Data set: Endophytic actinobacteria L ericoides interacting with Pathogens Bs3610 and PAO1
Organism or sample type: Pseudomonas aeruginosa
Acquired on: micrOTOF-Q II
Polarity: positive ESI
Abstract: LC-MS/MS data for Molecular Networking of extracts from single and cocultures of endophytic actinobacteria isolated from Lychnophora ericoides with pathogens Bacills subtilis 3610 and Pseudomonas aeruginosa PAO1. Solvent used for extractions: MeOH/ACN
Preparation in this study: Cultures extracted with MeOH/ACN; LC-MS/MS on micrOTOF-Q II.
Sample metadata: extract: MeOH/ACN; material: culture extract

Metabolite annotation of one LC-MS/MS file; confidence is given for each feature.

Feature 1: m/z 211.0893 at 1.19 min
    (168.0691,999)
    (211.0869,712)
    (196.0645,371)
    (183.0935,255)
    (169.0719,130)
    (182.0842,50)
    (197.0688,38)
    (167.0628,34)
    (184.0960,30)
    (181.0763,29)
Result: C13H10N2O, seen as [M+H]+; assigned to Pyocyanin, C[n+]1c2ccccc2nc2c([O-])cccc21. (p = 0.90).
Fragment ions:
- 183.0935 C12H11N2+ (CO lost)
- 211.0869 C13H11N2O+ (precursor)
Chance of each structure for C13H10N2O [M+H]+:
- Pyocyanin, C[n+]1c2ccccc2nc2c([O-])cccc21, p=0.90
- not listed, p=0.10

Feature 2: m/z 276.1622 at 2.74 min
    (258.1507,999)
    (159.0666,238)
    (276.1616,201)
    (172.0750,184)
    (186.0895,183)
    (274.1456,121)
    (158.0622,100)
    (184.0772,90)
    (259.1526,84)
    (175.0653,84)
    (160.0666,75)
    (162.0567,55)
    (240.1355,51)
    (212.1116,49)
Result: C16H22NO3+; most likely C16H21NO3 as [M+H]+. No structure assigned. Class: Quinolines and derivatives. (p = 0.91).
Fragment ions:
- 158.0622 C10H8NO+
- 162.0567 C9H8NO2+
- 172.0750 C11H10NO+
- 258.1507 C16H20NO2+ (H2O lost)
- 276.1616 C16H22NO3+ (precursor)

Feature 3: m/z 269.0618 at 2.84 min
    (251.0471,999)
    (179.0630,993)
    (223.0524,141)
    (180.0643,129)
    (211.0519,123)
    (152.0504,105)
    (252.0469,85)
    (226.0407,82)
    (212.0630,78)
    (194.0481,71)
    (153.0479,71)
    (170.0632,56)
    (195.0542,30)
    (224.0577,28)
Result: Level 4: C8H10F2N2O6 | [M+H]+.
Fragment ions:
- 170.0632 C5H10F2NO3+ (C3HNO3 lost)
- 179.0630 C6H9F2N2O2+ (C2H2O4 lost)
- 194.0481 C6H9FNO5+ (C2H2FNO lost)
- 211.0519 C6H9F2N2O4+ (C2H2O2 lost)
- 223.0524 C7H9F2N2O4+ (CH2O2 lost)
- 251.0471 C8H9F2N2O5+ (H2O lost)

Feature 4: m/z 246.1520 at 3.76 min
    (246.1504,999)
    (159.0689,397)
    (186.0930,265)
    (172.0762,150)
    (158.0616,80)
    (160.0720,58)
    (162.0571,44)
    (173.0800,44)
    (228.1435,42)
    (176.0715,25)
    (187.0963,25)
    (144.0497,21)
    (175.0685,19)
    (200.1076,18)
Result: C15H20NO2+; most likely C15H19NO2 as [M+H]+. No structure assigned. Class: Quinolines and derivatives. (p = 0.99).
Fragment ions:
- 158.0616 C10H8NO+ (C5H12O lost)
- 162.0571 C9H8NO2+ (C6H12 lost)
- 172.0762 C11H10NO+ (C4H10O lost)
- 176.0715 C10H10NO2+ (C5H10 lost)
- 186.0930 C12H12NO+ (C3H8O lost)
- 200.1076 C13H14NO+ (C2H6O lost)
- 246.1504 C15H20NO2+ (precursor)
Chance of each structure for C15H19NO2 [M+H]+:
- 2-hexyl-1-hydroxyquinolin-4-one, CCCCCCc1cc(=O)c2ccccc2n1O, p=0.47
- not listed, p=0.53

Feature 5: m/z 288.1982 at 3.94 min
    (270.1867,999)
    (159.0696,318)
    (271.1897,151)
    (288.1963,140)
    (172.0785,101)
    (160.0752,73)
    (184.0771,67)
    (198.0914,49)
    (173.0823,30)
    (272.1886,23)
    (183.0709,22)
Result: The ion is C18H26NO2+. (p = 1.00).
Fragment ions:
- 172.0785 C11H10NO+
- 270.1867 C18H24NO+ (H2O lost)
- 288.1963 C18H26NO2+ (precursor)

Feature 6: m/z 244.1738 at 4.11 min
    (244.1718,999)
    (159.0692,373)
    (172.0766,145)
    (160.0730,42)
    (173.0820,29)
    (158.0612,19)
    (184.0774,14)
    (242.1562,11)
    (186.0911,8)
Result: C16H21NO, seen as [M+H]+; assigned to HHQ, CCCCCCCc1cc(=O)c2ccccc2[nH]1. (p = 0.92).
Fragment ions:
- 158.0612 C10H8NO+ (*Cc1cc(=O)c2ccccc2[nH]1)
- 172.0766 C11H10NO+ (*CCc1cc(=O)c2ccccc2[nH]1)
- 244.1718 C16H22NO+ (precursor)
Chance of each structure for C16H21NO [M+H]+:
- HHQ, CCCCCCCc1cc(=O)c2ccccc2[nH]1, p=0.92
- not listed, p=0.08

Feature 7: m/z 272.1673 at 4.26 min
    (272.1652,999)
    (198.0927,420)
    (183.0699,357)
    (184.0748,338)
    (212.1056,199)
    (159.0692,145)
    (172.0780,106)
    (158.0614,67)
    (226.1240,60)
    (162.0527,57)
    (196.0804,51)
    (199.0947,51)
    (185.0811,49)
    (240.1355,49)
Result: Formula C17H21NO2 ([M+H]+), rings plus double bonds: 8. No structure assigned.
Fragment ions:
- 158.0614 C10H8NO+
- 172.0780 C11H10NO+
- 184.0748 C12H10NO+ (C5H12O lost)
- 198.0927 C13H12NO+ (C4H10O lost)
- 212.1056 C14H14NO+ (C3H8O lost)
- 226.1240 C15H16NO+ (C2H6O lost)
- 272.1652 C17H22NO2+ (precursor)

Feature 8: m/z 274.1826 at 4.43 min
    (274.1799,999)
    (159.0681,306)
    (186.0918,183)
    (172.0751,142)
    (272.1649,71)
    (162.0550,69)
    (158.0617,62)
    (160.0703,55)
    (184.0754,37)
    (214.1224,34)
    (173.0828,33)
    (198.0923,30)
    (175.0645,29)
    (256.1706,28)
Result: C17H24NO2+; most likely C17H23NO2 as [M+H]+. No structure assigned. (p = 0.96).
Fragment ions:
- 158.0617 C10H8NO+
- 162.0550 C9H8NO2+
- 172.0751 C11H10NO+
- 186.0918 C12H12NO+ (C5H12O lost)
- 214.1224 C14H16NO+ (C3H8O lost)
- 256.1706 C17H22NO+ (H2O lost)
- 274.1799 C17H24NO2+ (precursor)
Chance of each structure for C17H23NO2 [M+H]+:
- 2-n-octyl-4-hydroxyquinoline N-oxide, CCCCCCCCc1cc(O)c2ccccc2[n+]1[O-], p=0.48
- 2-heptyl-1-methoxy-4(1H)-quinolinone, CCCCCCCc1cc(=O)c2ccccc2n1OC, p=0.05
- not listed, p=0.47
